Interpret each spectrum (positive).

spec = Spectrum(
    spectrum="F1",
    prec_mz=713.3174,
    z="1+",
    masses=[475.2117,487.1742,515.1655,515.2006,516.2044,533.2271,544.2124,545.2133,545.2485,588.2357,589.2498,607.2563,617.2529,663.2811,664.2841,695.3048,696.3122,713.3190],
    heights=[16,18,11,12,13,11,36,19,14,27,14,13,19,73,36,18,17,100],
    ann=["","","C27H21F2N6O3+","","C31H26N5O3+","","","","","C36H29F3N5+","","","","C37H34F3N8O+ loss of CH6O2","","C38H38F3N8O2+ loss of H2O","C38H39F3N8O2+•","C38H40F3N8O3+ (precursor)"]
)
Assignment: Best formula C38H39F3N8O3 as [M+H]+; not identified further. Retention time: 9.4 min.

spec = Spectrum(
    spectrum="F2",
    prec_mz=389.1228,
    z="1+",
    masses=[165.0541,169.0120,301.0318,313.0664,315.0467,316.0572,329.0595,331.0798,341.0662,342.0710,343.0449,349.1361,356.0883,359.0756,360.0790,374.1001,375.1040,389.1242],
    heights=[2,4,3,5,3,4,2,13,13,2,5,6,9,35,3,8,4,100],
    ann=["C9H9O3+","C7H5O5+","","","","C16H12O7+•","","C17H15O7+ loss of C3H6O","C18H13O7+ loss of C2H8O","","","","C19H16O7+•","C18H15O8+ loss of C2H6","","C19H18O8+•","","C20H21O8+ (precursor)"]
)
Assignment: [M+H]+ of C20H20O8: 5-Demethylnobiletin, COc1ccc(-c2cc(=O)c3c(O)c(OC)c(OC)c(OC)c3o2)cc1OC, or an isomer much like it. Class: Flavonoids. Retention time: 5.9 min.
Possible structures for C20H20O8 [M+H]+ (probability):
5-Demethylnobiletin, COc1ccc(-c2cc(=O)c3c(O)c(OC)c(OC)c(OC)c3o2)cc1OC 0.29
UNII-8YB4C23QVN, COc1ccc(-c2cc(=O)c3c(OC)c(OC)c(O)c(OC)c3o2)cc1OC 0.07
none of these 0.64

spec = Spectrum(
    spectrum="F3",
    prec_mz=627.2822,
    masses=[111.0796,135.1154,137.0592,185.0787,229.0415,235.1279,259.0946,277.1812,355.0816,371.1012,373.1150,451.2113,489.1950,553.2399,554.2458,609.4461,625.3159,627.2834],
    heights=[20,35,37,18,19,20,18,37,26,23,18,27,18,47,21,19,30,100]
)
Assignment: No confident match or formula. Retention time: 11.0 min.

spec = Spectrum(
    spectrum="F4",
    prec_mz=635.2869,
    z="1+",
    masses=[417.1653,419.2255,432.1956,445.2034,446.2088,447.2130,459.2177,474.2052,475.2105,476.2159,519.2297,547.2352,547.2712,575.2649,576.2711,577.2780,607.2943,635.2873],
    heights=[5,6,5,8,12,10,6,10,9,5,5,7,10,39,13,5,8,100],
    ann=["","C30H29NO+•","C30H26NO2+","","","C26H29N3O4+•","","C32H28NO3+","","C27H30N3O5+","","C33H31N4O4+ loss of C4H8O2","C34H35N4O3+ loss of C3H4O3","C35H35N4O4+ loss of C2H4O2","","C35H37N4O4+ loss of C2H2O2","","C37H39N4O6+ (precursor)"]
)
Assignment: Ion C37H39N4O6+, likely [M+H]+ of C37H38N4O6; structure open. Class: Tetrapyrroles and derivatives. Retention time: 10.3 min.

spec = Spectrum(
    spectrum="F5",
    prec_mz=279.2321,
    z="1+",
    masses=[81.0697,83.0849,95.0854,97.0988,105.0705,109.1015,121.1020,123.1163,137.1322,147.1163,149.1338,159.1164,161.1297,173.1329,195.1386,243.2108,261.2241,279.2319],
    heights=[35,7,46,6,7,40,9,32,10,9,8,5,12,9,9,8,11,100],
    ann=["C6H9+","C6H11+","C7H11+","","C8H9+","C8H13+","C9H13+","C9H15+","C10H17+","C11H15+","","","","","C12H19O2+ loss of C6H12","C18H27+ loss of 2 H2O","","C18H31O2+ (precursor)"]
)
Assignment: Ion formula C18H31O2+; adduct and structure open. Class: Fatty Acyls. Retention time: 8.8 min.

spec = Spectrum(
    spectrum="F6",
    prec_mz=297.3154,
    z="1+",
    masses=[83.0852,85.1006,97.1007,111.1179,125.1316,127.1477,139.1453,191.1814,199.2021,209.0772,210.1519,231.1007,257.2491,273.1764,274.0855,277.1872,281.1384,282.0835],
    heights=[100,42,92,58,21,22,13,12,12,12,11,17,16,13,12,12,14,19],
    ann=["C6H11+","C6H13+","C7H13+","","C9H17+","C9H19+","","","","","","","","","","","",""]
)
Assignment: Ion formula C20H41O+; adduct and structure open. Retention time: 10.0 min.
Possible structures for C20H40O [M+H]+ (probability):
phytol, CC(=CCO)CCCC(C)CCCC(C)CCCC(C)C 0.26
Isophytol, C=CC(C)(O)CCCC(C)CCCC(C)CCCC(C)C 0.15
3,7,11,15-tetramethylhexadec-1-en-1-ol, CC(C)CCCC(C)CCCC(C)CCCC(C)C=CO 0.07
none of these 0.52

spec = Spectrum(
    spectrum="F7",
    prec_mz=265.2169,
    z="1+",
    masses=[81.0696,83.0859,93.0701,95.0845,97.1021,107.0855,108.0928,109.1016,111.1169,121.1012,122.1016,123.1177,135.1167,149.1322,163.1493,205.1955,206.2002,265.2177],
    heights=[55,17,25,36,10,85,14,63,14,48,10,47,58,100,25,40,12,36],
    ann=["C6H9+","C6H11+","C7H9+","C7H11+","C7H13+","C8H11+","","C8H13+","C8H15+","C9H13+","","C9H15+","C10H15+","C11H17+","","C15H25+ loss of C2H4O2","","C17H29O2+ (precursor)"]
)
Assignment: Ion formula C17H29O2+; adduct and structure open. Retention time: 7.2 min.

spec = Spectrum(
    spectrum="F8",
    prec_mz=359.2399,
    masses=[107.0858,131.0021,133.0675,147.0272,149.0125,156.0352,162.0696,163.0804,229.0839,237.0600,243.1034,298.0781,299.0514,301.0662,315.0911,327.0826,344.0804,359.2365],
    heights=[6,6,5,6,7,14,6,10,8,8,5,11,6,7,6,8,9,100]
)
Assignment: No annotation. Retention time: 6.2 min.

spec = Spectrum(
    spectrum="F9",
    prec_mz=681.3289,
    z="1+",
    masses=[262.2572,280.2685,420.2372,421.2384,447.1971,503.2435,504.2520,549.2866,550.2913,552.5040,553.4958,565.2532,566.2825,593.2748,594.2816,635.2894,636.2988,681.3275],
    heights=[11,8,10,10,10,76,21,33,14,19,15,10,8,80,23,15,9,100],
    ann=["","","","","","","","","","","","","","C36H33N8O+ loss of CH9FO3","C33H36N7O4+ loss of C4H6FN","C35H36FN8O3+ loss of C2H6O","","C37H42FN8O4+ (precursor)"]
)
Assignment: C37H42FN8O4+ fits the precursor and fragments; [M+H]+ of C37H41FN8O4. Structure not assigned. Retention time: 11.8 min.

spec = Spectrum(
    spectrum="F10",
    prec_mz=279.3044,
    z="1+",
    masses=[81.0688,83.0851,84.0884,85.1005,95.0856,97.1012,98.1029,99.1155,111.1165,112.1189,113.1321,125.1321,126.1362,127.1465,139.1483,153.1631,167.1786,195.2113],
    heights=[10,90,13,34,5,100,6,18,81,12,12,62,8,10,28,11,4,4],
    ann=["C6H9+","C6H11+","","C6H13+","C7H11+","C7H13+","","","C8H15+","","C8H17+","C9H17+","","","C10H19+","C11H21+","C12H23+","C14H27+ loss of C6H12"]
)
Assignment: Ion formula C20H39+; adduct and structure open. Retention time: 11.4 min.

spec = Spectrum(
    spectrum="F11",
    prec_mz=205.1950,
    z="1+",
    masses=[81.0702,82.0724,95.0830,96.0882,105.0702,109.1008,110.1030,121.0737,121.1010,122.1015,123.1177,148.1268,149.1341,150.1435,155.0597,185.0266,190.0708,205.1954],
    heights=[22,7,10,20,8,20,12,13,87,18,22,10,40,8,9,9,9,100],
    ann=["C6H9+","","","","C8H9+","C8H13+ loss of C7H12","","","C9H13+ loss of C6H12","","C9H15+ loss of C6H10","","","","","","","C15H25+ (precursor)"]
)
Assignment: Ion formula C15H25+; adduct and structure open. Retention time: 7.3 min.

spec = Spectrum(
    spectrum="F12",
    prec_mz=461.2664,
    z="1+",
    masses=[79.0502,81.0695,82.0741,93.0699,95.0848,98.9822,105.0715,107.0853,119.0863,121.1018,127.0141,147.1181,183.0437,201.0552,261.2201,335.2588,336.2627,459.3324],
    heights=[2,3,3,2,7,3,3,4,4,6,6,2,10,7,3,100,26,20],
    ann=["","","","","C7H11+","","","","","C9H13+","","","C12H7O2+","C12H9O3+","","C21H35O3+","",""]
)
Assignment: Ion C23H42O7P+, likely [M+H]+ of C23H41O7P; structure open. Class: Glycerophospholipids. Retention time: 7.5 min.
Possible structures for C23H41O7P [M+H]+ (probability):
CCC=CCC=CCC=CCCCCCCCC(=O)OCC(O)COP(=O)(O)OCC 0.44
CCC=CCC=CCC=CCCCCCCCC(=O)OC(CO)COP(=O)(O)OCC (in silico) 0.04
none of these 0.52

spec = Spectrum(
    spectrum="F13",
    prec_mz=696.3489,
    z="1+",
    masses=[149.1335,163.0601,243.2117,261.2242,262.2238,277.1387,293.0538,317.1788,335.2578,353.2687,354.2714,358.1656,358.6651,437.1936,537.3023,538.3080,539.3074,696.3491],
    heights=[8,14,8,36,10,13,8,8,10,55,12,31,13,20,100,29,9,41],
    ann=["C8H18FO+","","C15H28FO+","C15H33OS+","C11H28N5O2+","","C17H10FN2S+","","","","","","","","","","","C39H47FN7O2S+ (precursor)"]
)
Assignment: Formula only (level 4): C39H46FN7O2S, [M+H]+. Retention time: 6.4 min.

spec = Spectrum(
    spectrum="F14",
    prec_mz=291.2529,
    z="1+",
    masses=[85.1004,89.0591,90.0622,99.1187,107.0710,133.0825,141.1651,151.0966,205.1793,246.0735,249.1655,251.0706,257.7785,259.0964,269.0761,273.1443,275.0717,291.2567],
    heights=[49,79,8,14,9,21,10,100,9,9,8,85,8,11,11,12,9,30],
    ann=["C6H13+","","","","C4H11O3+","","","C6H15O4+","C11H25O3+ loss of C5H10O","","","","","","","","",""]
)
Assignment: Ion C16H35O4+, likely [M+H]+ of C16H34O4; structure open. Retention time: 6.7 min.
Possible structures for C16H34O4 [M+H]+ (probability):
2-[2-(2-decoxyethoxy)ethoxy]ethanol, CCCCCCCCCCOCCOCCOCCO 0.15
none of these 0.85

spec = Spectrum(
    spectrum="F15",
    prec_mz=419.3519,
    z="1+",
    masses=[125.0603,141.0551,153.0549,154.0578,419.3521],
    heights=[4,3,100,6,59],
    ann=["","","C8H9O3+","","C27H47O3+ (precursor)"]
)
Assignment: Ion C27H47O3+, likely [M+H]+ of C27H46O3; structure open. Retention time: 12.2 min.
Possible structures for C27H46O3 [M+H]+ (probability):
CCCCCCCCCCCCCCCCCCCCC1=CC(=O)C=C(OC)C1=O (in silico) 0.08
COc1c(O)cc(O)cc1CCC(C)CCCC(C)CCCC(C)CCC=C(C)C 0.04
none of these 0.88

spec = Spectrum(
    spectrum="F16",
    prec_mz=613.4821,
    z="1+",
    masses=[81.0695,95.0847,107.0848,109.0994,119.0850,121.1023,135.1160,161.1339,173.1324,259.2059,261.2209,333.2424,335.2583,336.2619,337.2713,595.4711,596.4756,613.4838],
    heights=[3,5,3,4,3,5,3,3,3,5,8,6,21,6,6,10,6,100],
    ann=["C6H9+","C7H11+","C8H11+","","C9H11+","","C10H15+","","C13H17+","C18H27O+","C18H29O+","C21H33O3+","C21H35O3+","","","C39H63O4+ loss of H2O","","C39H65O5+ (precursor)"]
)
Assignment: Ion C39H65O5+, likely [M+H]+ of C39H64O5; structure open. Class: Glycerolipids. Retention time: 11.0 min.

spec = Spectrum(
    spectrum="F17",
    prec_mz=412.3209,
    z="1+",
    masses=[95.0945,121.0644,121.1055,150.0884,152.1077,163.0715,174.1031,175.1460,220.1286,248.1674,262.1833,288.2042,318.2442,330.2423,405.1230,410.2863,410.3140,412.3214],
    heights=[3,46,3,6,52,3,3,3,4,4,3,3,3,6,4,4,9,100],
    ann=["","C8H9O+","","","C9H14NO+","","","","","","","","","C21H32NO2+ loss of C6H10","","","","C27H42NO2+ (precursor)"]
)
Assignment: Ion formula C27H42NO2+; adduct and structure open. Retention time: 9.1 min.

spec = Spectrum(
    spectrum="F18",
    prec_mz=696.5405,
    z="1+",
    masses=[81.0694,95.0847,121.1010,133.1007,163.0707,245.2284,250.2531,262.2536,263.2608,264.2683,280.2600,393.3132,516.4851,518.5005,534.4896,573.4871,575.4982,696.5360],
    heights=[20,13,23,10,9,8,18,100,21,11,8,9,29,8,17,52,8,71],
    ann=["C6H9+","C7H11+","C9H13+","C10H13+","","","C17H32N+","C18H32N+","","C18H34N+","","","","","C34H64NO3+","C37H65O4+","","C40H74NO8+ (precursor)"]
)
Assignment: Ion C40H74NO8+, likely [M+H]+ of C40H73NO8; structure open. Class: Sphingolipids. Retention time: 11.6 min.

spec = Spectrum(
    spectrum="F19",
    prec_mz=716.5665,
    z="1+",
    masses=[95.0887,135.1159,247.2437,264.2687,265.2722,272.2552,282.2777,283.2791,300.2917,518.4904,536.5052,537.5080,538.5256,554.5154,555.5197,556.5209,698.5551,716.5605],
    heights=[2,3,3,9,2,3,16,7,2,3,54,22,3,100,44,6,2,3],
    ann=["","","","C18H34N+","","","C18H36NO+","","","","C34H66NO3+","","","C34H68NO4+","","","","C40H78NO9+ (precursor)"]
)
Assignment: [M+H-H2O]+ of HexCer 34:0;O4, C40H79NO10. Retention time: 11.8 min.

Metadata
Organism or sample type: Citrus sinensis
Mass spectrometer: maXis 4G
Preparation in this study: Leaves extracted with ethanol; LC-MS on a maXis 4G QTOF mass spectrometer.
Sample: extract: ethanol; method: maXis 4G LC-MS; material: leaf
Title: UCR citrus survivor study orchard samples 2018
